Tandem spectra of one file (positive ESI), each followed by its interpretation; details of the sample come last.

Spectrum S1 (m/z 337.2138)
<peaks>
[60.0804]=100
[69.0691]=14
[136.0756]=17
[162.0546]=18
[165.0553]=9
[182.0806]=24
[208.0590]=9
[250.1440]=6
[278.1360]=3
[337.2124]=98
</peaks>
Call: The ion is C18H29N2O4+. Likely class: Carboxylic acids and derivatives. Confidence 0.99. Observed at 142 s.
Annotated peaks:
- 60.0804: C3H10N+
- 69.0691: C5H9+
- 136.0756: C8H10NO+
- 162.0546: C9H8NO2+
- 182.0806: C9H12NO3+
- 208.0590: C10H10NO4+
- 250.1440: C14H20NO3+ (loss of C4H9NO)
- 337.2124: C18H29N2O4+ (precursor)

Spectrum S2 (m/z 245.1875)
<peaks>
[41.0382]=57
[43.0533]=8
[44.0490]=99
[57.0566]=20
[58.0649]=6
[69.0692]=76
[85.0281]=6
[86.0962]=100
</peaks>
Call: C12H25N2O3+; most likely C12H24N2O3 as [M+H]+. No structure assigned. Likely class: Carboxylic acids and derivatives. Confidence 0.99. Observed at 143 s.
Annotated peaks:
- 41.0382: C3H5+
- 43.0533: C3H7+
- 44.0490: C2H6N+
- 58.0649: C3H8N+
- 69.0692: C5H9+
- 85.0281: C4H5O2+
- 86.0962: C5H12N+

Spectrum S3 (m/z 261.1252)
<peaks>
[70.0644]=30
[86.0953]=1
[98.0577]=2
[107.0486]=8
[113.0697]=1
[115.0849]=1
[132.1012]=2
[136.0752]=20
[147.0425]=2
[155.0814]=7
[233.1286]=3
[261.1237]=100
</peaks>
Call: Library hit: cyclo(tyrosyl-prolyl); C14H16N2O3; [M+H]+; N1=C(O)C2CCCN2C(=O)C1Cc1ccc(O)cc1. Observed at 143 s.
Annotated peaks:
- 70.0644: C4H8N+ pyrrolinium (proline/pyrrolidine immonium)
- 107.0486: C7H7O+ hydroxybenzyl
- 113.0697: C5H9N2O+
- 136.0752: C8H10NO+ tyrosine immonium
- 155.0814: C7H11N2O2+
- 233.1286: C13H17N2O2+ (loss of CO)
- 261.1237: C14H17N2O3+ (precursor)

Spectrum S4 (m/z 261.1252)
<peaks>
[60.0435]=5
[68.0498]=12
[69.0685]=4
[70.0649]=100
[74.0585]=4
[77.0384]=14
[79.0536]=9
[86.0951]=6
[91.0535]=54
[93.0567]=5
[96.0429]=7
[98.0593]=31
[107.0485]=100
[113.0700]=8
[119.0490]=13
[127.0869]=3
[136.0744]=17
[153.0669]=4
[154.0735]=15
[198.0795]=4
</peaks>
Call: Level 3: C14H16N2O3 | [M+H]+ | cyclo(tyrosyl-prolyl) or isomer | O=C1C(Cc2ccc(O)cc2)N=C(O)C2CCCN12. Compound class: Organic acids and derivatives / Carboxylic acids and derivatives. Observed at 143 s.
Annotated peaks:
- 70.0649: C4H8N+
- 77.0384: C6H5+
- 79.0536: C6H7+
- 91.0535: C7H7+
- 98.0593: C5H8NO+
- 107.0485: C7H7O+
- 113.0700: C5H9N2O+
- 119.0490: C8H7O+
- 127.0869: C6H11N2O+
- 136.0744: C8H10NO+
- 154.0735: C7H10N2O2+•

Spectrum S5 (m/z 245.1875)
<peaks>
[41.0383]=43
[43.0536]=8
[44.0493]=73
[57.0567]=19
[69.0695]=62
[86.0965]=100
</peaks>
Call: C12H25N2O3+; most likely C12H24N2O3 as [M+H]+. No structure assigned. Likely class: Carboxylic acids and derivatives. Confidence 0.99. Observed at 144 s.
Annotated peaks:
- 41.0383: C3H5+
- 43.0536: C3H7+
- 44.0493: C2H6N+
- 69.0695: C5H9+
- 86.0965: C5H12N+

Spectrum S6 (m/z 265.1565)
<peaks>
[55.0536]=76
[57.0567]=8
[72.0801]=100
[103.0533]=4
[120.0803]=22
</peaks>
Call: C14H20N2O3, seen as [M+H]+. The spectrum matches Valylphenylalanine, CC(C)C(N)C(=O)NC(Cc1ccccc1)C(=O)O (MSI level 2). Observed at 145 s.
Annotated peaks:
- 55.0536: C4H7+
- 72.0801: C4H10N+ valine immonium
- 103.0533: C8H7+
- 120.0803: C8H10N+ phenylalanine immonium

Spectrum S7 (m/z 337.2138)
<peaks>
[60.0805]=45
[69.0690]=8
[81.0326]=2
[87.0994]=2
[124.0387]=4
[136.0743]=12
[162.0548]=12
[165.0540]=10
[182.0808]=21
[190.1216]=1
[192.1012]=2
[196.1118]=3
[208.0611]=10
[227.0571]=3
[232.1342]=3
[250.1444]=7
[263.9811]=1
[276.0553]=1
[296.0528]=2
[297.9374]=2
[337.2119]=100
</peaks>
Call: The ion is C18H29N2O4+. Likely class: Carboxylic acids and derivatives. Confidence 0.99. Observed at 146 s.
Annotated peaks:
- 60.0805: C3H10N+
- 69.0690: C5H9+
- 124.0387: C6H6NO2+
- 162.0548: C9H8NO2+
- 165.0540: C9H9O3+
- 182.0808: C9H12NO3+
- 192.1012: C11H14NO2+
- 208.0611: C10H10NO4+
- 250.1444: C14H20NO3+ (loss of C4H9NO)
- 337.2119: C18H29N2O4+ (precursor)

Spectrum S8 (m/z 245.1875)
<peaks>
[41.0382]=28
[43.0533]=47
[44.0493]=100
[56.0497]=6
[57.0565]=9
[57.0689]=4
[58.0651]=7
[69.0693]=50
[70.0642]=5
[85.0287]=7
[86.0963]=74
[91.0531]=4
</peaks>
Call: C12H25N2O3+; most likely C12H24N2O3 as [M+H]+. No structure assigned. Likely class: Carboxylic acids and derivatives. Confidence 0.98. Observed at 147 s.
Annotated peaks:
- 41.0382: C3H5+
- 43.0533: C3H7+
- 44.0493: C2H6N+
- 56.0497: C3H6N+
- 58.0651: C3H8N+
- 69.0693: C5H9+
- 70.0642: C4H8N+
- 85.0287: C4H5O2+
- 86.0963: C5H12N+

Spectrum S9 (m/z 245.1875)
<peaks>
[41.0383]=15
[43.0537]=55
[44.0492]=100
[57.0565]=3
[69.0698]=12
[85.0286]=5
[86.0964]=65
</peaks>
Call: Leucylleucine, C12H24N2O3, [M+H]+, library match (level 2). SMILES CC(C)CC(N)C(O)=NC(CC(C)C)C(=O)O Stereochemistry is not determined. Compound class: Carboxylic acids and derivatives. Observed at 147 s.
Annotated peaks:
- 41.0383: C3H5+
- 43.0537: C3H7+
- 44.0492: C2H6N+
- 69.0698: C5H9+
- 86.0964: C5H12N+

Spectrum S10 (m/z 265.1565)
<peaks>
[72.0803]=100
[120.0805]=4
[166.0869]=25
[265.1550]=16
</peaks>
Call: Level 2: Valylphenylalanine | C14H20N2O3 | [M+H]+ | CC(C)C(N)C(=O)NC(Cc1ccccc1)C(=O)O. (Carboxylic acids and derivatives). Observed at 147 s.
Annotated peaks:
- 72.0803: C4H10N+ valine immonium
- 120.0805: C8H10N+ phenylalanine immonium
- 265.1550: C14H21N2O3+ (precursor)

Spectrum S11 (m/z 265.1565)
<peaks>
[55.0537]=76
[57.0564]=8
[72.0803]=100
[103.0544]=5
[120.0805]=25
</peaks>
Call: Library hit: Valylphenylalanine; C14H20N2O3; [M+H]+; C(c1ccccc1)C(NC(=O)C(N)C(C)C)C(=O)O. Belongs to Carboxylic acids and derivatives. Observed at 148 s.
Annotated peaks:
- 55.0537: C4H7+
- 72.0803: C4H10N+ valine immonium
- 103.0544: C8H7+
- 120.0805: C8H10N+ phenylalanine immonium

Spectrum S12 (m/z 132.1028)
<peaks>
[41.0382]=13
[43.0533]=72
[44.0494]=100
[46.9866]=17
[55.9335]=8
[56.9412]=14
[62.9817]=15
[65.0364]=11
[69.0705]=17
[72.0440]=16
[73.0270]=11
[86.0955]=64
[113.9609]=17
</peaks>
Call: C6H14NO2+; most likely C6H13NO2 as [M+H]+. No structure assigned. Likely class: Carboxylic acids and derivatives. Confidence 0.96. Observed at 149 s.
Annotated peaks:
- 41.0382: C3H5+ (loss of C3H9NO2)
- 43.0533: C3H7+ (loss of C3H7NO2)
- 44.0494: C2H6N+ (loss of C4H8O2)
- 69.0705: C5H9+ (loss of CH5NO2)
- 72.0440: C3H6NO+ (loss of C3H8O)
- 86.0955: C5H12N+ (loss of CH2O2)
Ranked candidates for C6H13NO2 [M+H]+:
- 0.26 Leucine, CC(C)CC(N)C(=O)O
- 0.10 Isoleucine, CCC(C)C(N)C(=O)O
- 0.64 something else

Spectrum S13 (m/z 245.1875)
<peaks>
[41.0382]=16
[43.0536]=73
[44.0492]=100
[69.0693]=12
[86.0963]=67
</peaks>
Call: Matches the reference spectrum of Leucylleucine. Formula C12H24N2O3, ion [M+H]+, structure CC(C)CC(N)C(O)=NC(CC(C)C)C(=O)O. A positional isomer or stereoisomer could give the same spectrum. Observed at 150 s.
Annotated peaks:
- 41.0382: C3H5+
- 43.0536: C3H7+
- 44.0492: C2H6N+
- 69.0693: C5H9+
- 86.0963: C5H12N+

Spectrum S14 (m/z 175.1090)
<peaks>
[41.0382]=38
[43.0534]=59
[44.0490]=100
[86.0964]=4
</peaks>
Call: C7H15N2O3+; most likely C7H14N2O3 as [M+H]+. No structure assigned. Likely class: Carboxylic acids and derivatives. Confidence 0.99. Observed at 150 s.
Annotated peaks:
- 41.0382: C3H5+
- 43.0534: C3H7+
- 44.0490: C2H6N+
Ranked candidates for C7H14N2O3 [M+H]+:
- 0.12 CC(C)CC(NC(N)=O)C(=O)O
- 0.06 carbamoyl (2S)-2-amino-4-methylpentanoate, CC(C)CC(N)C(=O)OC(N)=O
- 0.82 something else

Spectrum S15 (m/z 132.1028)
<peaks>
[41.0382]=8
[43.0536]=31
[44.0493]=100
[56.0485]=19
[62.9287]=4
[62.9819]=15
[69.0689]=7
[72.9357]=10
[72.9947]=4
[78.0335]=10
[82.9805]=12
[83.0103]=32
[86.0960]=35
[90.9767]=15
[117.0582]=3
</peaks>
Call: C6H14NO2+; most likely C6H13NO2 as [M+H]+. No structure assigned. Likely class: Carboxylic acids and derivatives. Confidence 0.94. Observed at 151 s.
Annotated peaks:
- 41.0382: C3H5+ (loss of C3H9NO2)
- 43.0536: C3H7+ (loss of C3H7NO2)
- 44.0493: C2H6N+ (loss of C4H8O2)
- 56.0485: C3H6N+ (loss of C3H8O2)
- 69.0689: C5H9+ (loss of CH5NO2)
- 86.0960: C5H12N+ (loss of CH2O2)
Ranked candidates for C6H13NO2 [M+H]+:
- 0.26 Leucine, CC(C)CC(N)C(=O)O
- 0.10 Isoleucine, CCC(C)C(N)C(=O)O
- 0.64 something else

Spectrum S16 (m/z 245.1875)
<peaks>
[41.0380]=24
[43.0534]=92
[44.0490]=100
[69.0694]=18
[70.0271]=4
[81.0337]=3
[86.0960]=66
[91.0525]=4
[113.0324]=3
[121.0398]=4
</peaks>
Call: [M+H]+, C12H24N2O3, CC(C)CC(N)C(O)=NC(CC(C)C)C(=O)O, Leucylleucine [level 2] Stereochemistry is not determined. Compound class: Carboxylic acids and derivatives. Observed at 152 s.
Annotated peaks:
- 41.0380: C3H5+
- 43.0534: C3H7+
- 44.0490: C2H6N+
- 69.0694: C5H9+
- 86.0960: C5H12N+

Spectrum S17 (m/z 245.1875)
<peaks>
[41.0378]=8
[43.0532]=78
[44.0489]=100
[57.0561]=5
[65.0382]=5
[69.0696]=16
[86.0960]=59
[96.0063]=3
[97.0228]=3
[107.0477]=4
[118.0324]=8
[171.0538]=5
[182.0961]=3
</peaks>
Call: C12H24N2O3, seen as [M+H]+. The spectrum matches Leucylleucine, CC(C)CC(N)C(O)=NC(CC(C)C)C(=O)O (MSI level 2). Regioisomers cannot be ruled out by MS2. Observed at 153 s.
Annotated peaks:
- 41.0378: C3H5+
- 43.0532: C3H7+
- 44.0489: C2H6N+
- 69.0696: C5H9+
- 86.0960: C5H12N+

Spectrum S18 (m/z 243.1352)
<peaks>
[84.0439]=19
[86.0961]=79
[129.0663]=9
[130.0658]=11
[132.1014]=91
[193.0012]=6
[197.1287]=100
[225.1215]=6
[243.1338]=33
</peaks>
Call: C11H19N2O4+; most likely C11H18N2O4 as [M+H]+. No structure assigned. Likely class: Carboxylic acids and derivatives. Confidence 0.81. Observed at 158 s.
Annotated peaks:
- 84.0439: C4H6NO+
- 86.0961: C5H12N+
- 129.0663: C5H9N2O2+
- 130.0658: C9H8N+
- 132.1014: C6H14NO2+
- 197.1287: C10H17N2O2+ (loss of CH2O2)
- 225.1215: C11H17N2O3+ (loss of H2O)
- 243.1338: C11H19N2O4+ (precursor)
Ranked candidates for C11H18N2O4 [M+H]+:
- 0.07 3-(5-butan-2-yl-3,6-dioxopiperazin-2-yl)propanoic acid, CCC(C)C1NC(=O)C(CCC(=O)O)NC1=O
- 0.06 PyroglutamylIsoleucine, CCC(C)C(NC(=O)C1CCC(=O)N1)C(=O)O
- 0.05 Pyroglutamylleucine, CC(C)CC(NC(=O)C1CCC(=O)N1)C(=O)O
- 0.82 something else

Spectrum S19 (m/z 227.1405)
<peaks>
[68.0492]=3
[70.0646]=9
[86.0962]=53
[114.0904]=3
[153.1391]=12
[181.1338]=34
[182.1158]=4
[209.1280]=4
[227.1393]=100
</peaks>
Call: C11H19N2O3+; most likely C11H18N2O3 as [M+H]+. No structure assigned. Likely class: Carboxylic acids and derivatives. Confidence 0.91. Observed at 159 s.
Annotated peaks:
- 68.0492: C4H6N+
- 70.0646: C4H8N+
- 86.0962: C5H12N+
- 114.0904: C6H12NO+
- 153.1391: C9H17N2+ (loss of C2H2O3)
- 181.1338: C10H17N2O+ (loss of CH2O2)
- 209.1280: C11H17N2O2+ (loss of H2O)
- 227.1393: C11H19N2O3+ (precursor)
Ranked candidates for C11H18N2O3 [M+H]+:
- 0.06 CC(C)CC1NC(=O)C2C(O)CCN2C1=O
- 0.06 CCC(C)C1NC(=O)C2C(O)CCN2C1=O
- 0.05 CC(C)CC1N=C(O)C2CCC(O)N2C1=O
- 0.04 Staphyloamide A, CCC(C)C1NC(=O)C2(O)CCCN2C1=O
- 0.79 something else

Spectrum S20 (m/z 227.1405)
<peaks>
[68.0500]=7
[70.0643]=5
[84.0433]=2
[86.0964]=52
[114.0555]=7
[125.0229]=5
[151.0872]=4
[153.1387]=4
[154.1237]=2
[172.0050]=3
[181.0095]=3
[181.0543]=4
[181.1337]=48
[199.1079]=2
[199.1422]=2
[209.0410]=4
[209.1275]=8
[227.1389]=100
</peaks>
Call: C11H19N2O3+; most likely C11H18N2O3 as [M+H]+. No structure assigned. Likely class: Carboxylic acids and derivatives. Confidence 0.89. Observed at 161 s.
Annotated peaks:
- 68.0500: C4H6N+
- 70.0643: C4H8N+
- 84.0433: C4H6NO+
- 86.0964: C5H12N+
- 114.0555: C5H8NO2+
- 125.0229: C6H5O3+
- 153.1387: C9H17N2+ (loss of C2H2O3)
- 181.1337: C10H17N2O+ (loss of CH2O2)
- 209.1275: C11H17N2O2+ (loss of H2O)
- 227.1389: C11H19N2O3+ (precursor)
Ranked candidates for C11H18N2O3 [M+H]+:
- 0.06 CC(C)CC1NC(=O)C2C(O)CCN2C1=O
- 0.06 CCC(C)C1NC(=O)C2C(O)CCN2C1=O
- 0.05 CC(C)CC1N=C(O)C2CCC(O)N2C1=O
- 0.04 Staphyloamide A, CCC(C)C1NC(=O)C2(O)CCCN2C1=O
- 0.79 something else

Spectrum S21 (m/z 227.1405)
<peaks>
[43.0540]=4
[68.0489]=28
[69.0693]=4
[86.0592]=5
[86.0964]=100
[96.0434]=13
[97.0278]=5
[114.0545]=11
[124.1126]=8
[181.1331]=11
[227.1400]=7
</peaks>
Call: C11H19N2O3+; most likely C11H18N2O3 as [M+H]+. No structure assigned. Likely class: Carboxylic acids and derivatives. Confidence 0.90. Observed at 161 s.
Annotated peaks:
- 43.0540: C3H7+
- 68.0489: C4H6N+
- 86.0592: C4H8NO+
- 86.0964: C5H12N+
- 96.0434: C5H6NO+
- 97.0278: C5H5O2+
- 114.0545: C5H8NO2+
- 124.1126: C8H14N+
- 181.1331: C10H17N2O+ (loss of CH2O2)
- 227.1400: C11H19N2O3+ (precursor)
Ranked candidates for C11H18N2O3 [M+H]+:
- 0.06 CC(C)CC1NC(=O)C2C(O)CCN2C1=O
- 0.06 CCC(C)C1NC(=O)C2C(O)CCN2C1=O
- 0.05 CC(C)CC1N=C(O)C2CCC(O)N2C1=O
- 0.04 Staphyloamide A, CCC(C)C1NC(=O)C2(O)CCCN2C1=O
- 0.79 something else

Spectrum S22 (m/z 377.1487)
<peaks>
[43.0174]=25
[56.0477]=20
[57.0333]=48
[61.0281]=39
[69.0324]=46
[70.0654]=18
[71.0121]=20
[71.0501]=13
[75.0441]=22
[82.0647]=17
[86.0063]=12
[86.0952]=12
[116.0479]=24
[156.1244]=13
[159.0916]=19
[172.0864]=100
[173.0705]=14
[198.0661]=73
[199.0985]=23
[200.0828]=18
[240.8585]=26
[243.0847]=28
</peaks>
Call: Level 3: C17H20N4O6 | [M+H]+ | Riboflavin or isomer | C(O)(CO)C(O)C(O)Cn1c2nc(=O)[nH]c(=O)c-2nc2cc(C)c(C)cc21. Class: Organoheterocyclic compounds / Pteridines and derivatives. Observed at 162 s.
Annotated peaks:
- 43.0174: C2H3O+
- 57.0333: C3H5O+
- 61.0281: C2H5O2+
- 71.0121: C3H3O2+
- 75.0441: C3H7O2+
- 159.0916: C10H11N2+
- 172.0864: C10H10N3+
- 198.0661: C11H8N3O+
- 200.0828: C13H12O2+•
- 243.0847: C11H15O6+

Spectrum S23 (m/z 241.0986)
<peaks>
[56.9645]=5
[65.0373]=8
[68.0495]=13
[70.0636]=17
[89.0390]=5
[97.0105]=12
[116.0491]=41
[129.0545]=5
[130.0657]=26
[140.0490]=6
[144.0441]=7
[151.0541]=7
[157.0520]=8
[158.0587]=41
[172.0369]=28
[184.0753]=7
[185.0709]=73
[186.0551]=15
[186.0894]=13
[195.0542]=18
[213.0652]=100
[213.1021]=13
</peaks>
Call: C14H13N2O2+; most likely C14H12N2O2 as [M+H]+. No structure assigned. Confidence 0.95. Observed at 163 s.
Annotated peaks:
- 68.0495: C4H6N+
- 89.0390: C7H5+
- 116.0491: C8H6N+
- 130.0657: C9H8N+
- 140.0490: C10H6N+
- 144.0441: C9H6NO+ (loss of C5H7NO)
- 151.0541: C12H7+ (loss of C2H6N2O2)
- 158.0587: C10H8NO+ (loss of C4H5NO)
- 184.0753: C12H10NO+ (loss of C2H3NO)
- 185.0709: C11H9N2O+ (loss of C3H4O)
- 186.0551: C11H8NO2+ (loss of C3H5N)
- 195.0542: C12H7N2O+ (loss of C2H6O)
- 213.0652: C12H9N2O2+ (loss of C2H4)
- 213.1021: C13H13N2O+ (loss of CO)

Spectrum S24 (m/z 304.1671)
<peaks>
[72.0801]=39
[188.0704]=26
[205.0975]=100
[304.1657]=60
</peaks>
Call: Tentative: Val-trp (C16H21N3O3, [M+H]+), CC(C)C(N)C(=O)NC(Cc1c[nH]c2ccccc12)C(=O)O, or a close isomer. Compound class: Organic acids and derivatives / Carboxylic acids and derivatives. Observed at 164 s.
Annotated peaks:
- 72.0801: C4H10N+
- 188.0704: C11H10NO2+
- 205.0975: C11H13N2O2+ (loss of C5H9NO)
- 304.1657: C16H22N3O3+ (precursor)

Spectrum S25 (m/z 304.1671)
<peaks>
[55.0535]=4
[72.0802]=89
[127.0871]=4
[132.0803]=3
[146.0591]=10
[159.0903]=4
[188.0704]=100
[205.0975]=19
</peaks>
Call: Putatively Val-trp (C16H21N3O3, [M+H]+): CC(C)C(N)C(=O)NC(Cc1c[nH]c2ccccc12)C(=O)O. Compound class: Carboxylic acids and derivatives. Observed at 164 s.
Annotated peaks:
- 55.0535: C4H7+
- 72.0802: C4H10N+ valine immonium
- 127.0871: C6H11N2O+
- 132.0803: C9H10N+
- 146.0591: C9H8NO+
- 159.0903: C10H11N2+ tryptophan immonium
- 188.0704: C11H10NO2+
- 205.0975: C11H13N2O2+ (loss of C5H9NO)

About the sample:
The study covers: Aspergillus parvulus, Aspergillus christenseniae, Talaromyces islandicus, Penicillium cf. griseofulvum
MS platform: 6545 Q-TOF LC/MS
Dataset: Production of fungal quinones - problems and prospects MS data
Accession: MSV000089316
